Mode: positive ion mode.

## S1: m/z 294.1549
160.1330:100[C8H18NO2+] 276.1436:53[C12H22NO6+ (loss of H2O)] 258.1336:27[C12H20NO5+ (loss of 2 H2O)] 230.1386:22[C11H20NO4+ (loss of CH2O2 + H2O)] 101.0595:14[C5H9O2+] 161.1367:14 132.1021:13[C6H14NO2+] 131.9743:12 144.1018:11[C7H14NO2+] 235.1053:11
Assignment: Ion formula probably C12H24NO7+. Likely class: Carboxylic acids and derivatives. (p = 0.89). Retention time: 27 s.

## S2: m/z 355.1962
89.0596:100[C4H9O2+] 73.0284:93[C3H5O2+] 133.0859:64[C6H13O3+] 177.1119:15[C8H17O4+] 327.2005:8[C14H31O8+ (loss of CO)] 87.0441:6[C4H7O2+]
Assignment: C15H31O9+; most likely C15H30O9 as [M+H]+. No structure assigned. Likely class: Carboxylic acids and derivatives. (p = 0.98). Retention time: 174 s.
Candidates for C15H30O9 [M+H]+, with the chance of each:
  0.22 O=COCCOCCOCCOCCOCCOCCOCCO (in silico)
  0.78 none of these

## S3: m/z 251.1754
86.0963:100[C5H12N+] 251.1752:79[C14H23N2O2+ precursor] 130.0862:26[C6H12NO2+] 88.0756:15[C4H10NO+] 233.1171:12 191.1049:7 201.0913:6 148.0754:5[C9H10NO+] 219.1017:5 164.1068:5[C10H14NO+ (loss of C4H9NO)]
Assignment: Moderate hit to Lidocaine-N-Oxide, c1cc(C)c(NC(=O)C[N+]([O-])(CC)CC)c(C)c1; C14H22N2O2 as [M+H]+. The formula is firmer than the structure. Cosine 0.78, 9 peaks. Retention time: 181 s.

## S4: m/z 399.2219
73.0284:100[C3H5O2+] 89.0597:92[C4H9O2+] 133.0859:54[C6H13O3+] 177.1121:14[C8H17O4+] 87.0440:11[C4H7O2+] 266.1496:9 371.2263:6[C16H35O9+ (loss of CO)] 381.1844:5 205.1074:4[C9H17O5+]
Assignment: C17H35O10+; most likely C17H34O10 as [M+H]+. No structure assigned. (p = 0.91). Retention time: 185 s.
Candidates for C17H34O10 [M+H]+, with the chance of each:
  0.17 O=COCCOCCOCCOCCOCCOCCOCCOCCO (in silico)
  0.15 O=C(O)CCOCCOCCOCCOCCOCCOCCOCCO
  0.68 none of these

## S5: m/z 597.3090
597.3080:100[C25H50NaO14+ precursor] 205.0857:10[C12H13O3+] 173.0596:4[C11H9O2+] 265.1068:3[C14H17O5+] 217.0858:3[C13H13O3+] 167.0701:3[C9H11O3+] 235.0963:3[C13H15O4+] 551.3022:2[C24H48NaO12+ (loss of CH2O2)] 190.0621:1[C11H10O3+•] 401.1597:1
Assignment: C25H50NaO14+; most likely C25H50O14 as [M+Na]+. No structure assigned. Likely class: Carboxylic acids and derivatives. This ion alone may not settle the call. (p = 0.91). Retention time: 211 s.

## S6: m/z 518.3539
89.0596:100[C4H9O2+] 133.0858:52[C6H13O3+] 131.1066:28[C7H15O2+] 87.0803:20[C5H11O+] 177.1118:18[C8H17O4+] 175.1329:14[C9H19O3+] 501.3299:11 87.0439:10[C4H7O2+] 185.0813:8[C9H13O4+] 69.0700:8[C5H9+]
Assignment: Composition C23H52NO11+; not identified further. (p = 0.99). Retention time: 237 s.

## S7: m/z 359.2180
256.2268:100[C15H30NO2+] 111.0440:49[C6H7O2+] 129.0545:38[C6H9O3+] 341.2071:36[C17H29N2O5+ (loss of H2O)] 101.0597:36[C5H9O2+] 128.0705:36[C6H10NO2+] 61.0399:34 153.1272:31[C10H17O+] 298.2009:28[C16H28NO4+ (loss of CH3NO2)] 170.1539:23[C10H20NO+]
Assignment: Ion C17H31N2O6+; neutral C17H30N2O6, RDBE 4; structure open. Retention time: 290 s.

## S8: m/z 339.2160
303.1950:100[C19H27O3+ (loss of 2 H2O)] 321.2056:94[C19H29O4+ (loss of H2O)] 285.1846:50[C19H25O2+ (loss of 3 H2O)] 339.2160:43[C19H31O5+ precursor] 139.0754:26[C8H11O2+] 267.1741:26[C19H23O+ (loss of H8O4)] 159.1166:22[C12H15+] 111.0803:19[C7H11O+] 81.0699:16[C6H9+] 147.1168:15[C11H15+]
Assignment: Composition C19H31O5+; not identified further. (p = 0.99). Retention time: 308 s.

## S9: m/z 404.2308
307.2475:100[C16H35O5+ (loss of H3NO3S)] 89.0596:64[C4H9O2+] 133.0858:28[C6H13O3+] 71.0855:24[C5H11+] 195.1227:23[C8H19O5+] 57.0701:13[C4H9+] 308.2511:11 177.1118:8[C8H17O4+] 201.1846:7[C12H25O2+] 95.0854:6[C7H11+]
Assignment: C16H38NO8S+; most likely C16H34O8S as [M+NH4]+. No structure assigned. Likely class: Organic sulfuric acids and derivatives. (p = 0.93). Retention time: 310 s.
Candidates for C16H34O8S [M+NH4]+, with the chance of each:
  0.20 CCCCCCCCOCCOCCOCCOCCOS(=O)(=O)O (in silico)
  0.04 CCCCC(CC)COCCOCCOCCOCCOS(=O)(=O)O
  0.76 none of these

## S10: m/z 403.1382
403.1382:100[C21H23O8+ precursor] 373.0909:76[C19H17O8+ (loss of C2H6)] 307.2475:22 388.1140:16[C20H20O8+•] 89.0595:11[C4H9O2+] 374.0939:9 133.0857:6[C6H13O3+] 283.2275:6 99.0439:6[C5H7O2+] 270.2422:6
Assignment: C21H23O8+; most likely C21H22O8 as [M+H]+. No structure assigned. (p = 1.00). Retention time: 313 s.
Candidates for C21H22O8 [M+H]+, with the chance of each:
  0.27 Nobiletin, COc1ccc(-c2cc(=O)c3c(OC)c(OC)c(OC)c(OC)c3o2)cc1OC
  0.10 COc1ccc(OC)c(-c2cc(=O)c3c(OC)c(OC)c(OC)c(OC)c3o2)c1
  0.08 Hexamethylquercetagetin, COc1ccc(-c2oc3cc(OC)c(OC)c(OC)c3c(=O)c2OC)cc1OC
  0.04 3-Methoxytangeretin, COc1ccc(-c2oc3c(OC)c(OC)c(OC)c(OC)c3c(=O)c2OC)cc1
  0.04 3,5,6,7,8-pentamethoxy-2-(2-methoxyphenyl)-4H-chromen-4-one, COc1ccccc1-c1oc2c(OC)c(OC)c(OC)c(OC)c2c(=O)c1OC
  0.47 none of these

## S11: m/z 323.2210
287.2000:100[C19H27O2+ (loss of 2 H2O)] 305.2106:99[C19H29O3+ (loss of H2O)] 145.1009:59[C11H13+] 269.1897:56[C19H25O+ (loss of 3 H2O)] 323.2202:31[C19H31O4+ precursor] 159.1166:17[C12H15+] 95.0854:17[C7H11+] 251.1788:17 81.0698:14[C6H9+] 277.2156:14
Assignment: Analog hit: aphidicolin | CC1(CO)C(O)CCC2(C)C1CCC1CC3CC12CCC3(O)CO | [M+H-H2O]+ | delta +1.9793 | +O -CH2. (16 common, 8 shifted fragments) Ion formula C19H31O4+. Treat the relationship as a lead only. Retention time: 364 s.

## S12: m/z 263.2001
263.2003:100[C17H27O2+ precursor] 95.0855:38[C7H11+] 109.1010:35[C8H13+] 135.1166:33[C10H15+] 121.1009:29[C9H13+] 93.0697:27[C7H9+] 107.0853:25[C8H11+] 81.0699:22[C6H9+] 153.0912:18[C9H13O2+] 133.1014:17[C10H13+]
Assignment: Level 3: related to the [M+H]+ ion of b-Caryophyllene oxide, C=C1CCC2OC2(C)CCC2C1CC2(C)C, with +C2H2O (+42.0106 Da). 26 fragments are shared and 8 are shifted. Likely C17H26O2, observed as [M+H]+. Probably an acetyl group added; the site is not known. The formula is firmer than the structure. Retention time: 376 s.

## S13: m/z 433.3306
415.3200:100[C27H43O3+ (loss of H2O)] 397.3094:72[C27H41O2+ (loss of 2 H2O)] 95.0854:29[C7H11+] 81.0697:24[C6H9+] 107.0490:20[C7H7O+] 69.0699:20[C5H9+] 83.0855:20[C6H11+] 109.1010:19[C8H13+] 89.0596:19 71.0854:19[C5H11+]
Assignment: Composition C27H45O4+; not identified further. (p = 1.00). Retention time: 457 s.

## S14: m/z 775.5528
775.5530:100[C40H80NaO12+ precursor] 87.0440:12[C4H7O2+] 89.0596:5[C4H9O2+] 133.0858:3[C6H13O3+] 119.0523:1 73.0283:1[C3H5O2+] 59.0493:1[C3H7O+] 177.1118:1[C8H17O4+] 93.0366:1 88.0474:1
Assignment: C40H80NaO12+; most likely C40H80O12 as [M+Na]+. No structure assigned. This ion alone may not settle the call. (p = 0.92). Retention time: 526 s.

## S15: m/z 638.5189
89.0596:100 133.0858:62 97.1011:24[C7H13+] 177.1120:22 83.0854:20[C6H11+] 69.0699:17[C5H9+] 111.1167:13[C8H15+] 621.4930:10[C34H69O9+ (loss of NH3)] 57.0701:10[C4H9+] 95.0854:10[C7H11+]
Assignment: Composition C34H72NO9+; not identified further. (p = 0.98). Retention time: 530 s.

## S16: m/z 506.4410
89.0596:100 133.0858:59 239.1486:29[C10H23O6+] 489.4143:28[C28H57O6+ (loss of NH3)] 97.1011:22[C7H13+] 83.0854:21[C6H11+] 69.0699:17[C5H9+] 177.1119:13 111.1168:13[C8H15+] 57.0701:12[C4H9+]
Assignment: Composition C28H60NO6+; not identified further. (p = 1.00). Retention time: 535 s.

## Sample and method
Source given for the study: built environment
MS platform: Q Exactive
Study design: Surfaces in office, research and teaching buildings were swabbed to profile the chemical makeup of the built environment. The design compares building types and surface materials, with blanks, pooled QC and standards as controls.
Method: C18 positive ESI Q Exactive Plus
Extract: 50% ethanol
Material: metal surface swab
Surface location: building_door_handle
Setting: research building
Title: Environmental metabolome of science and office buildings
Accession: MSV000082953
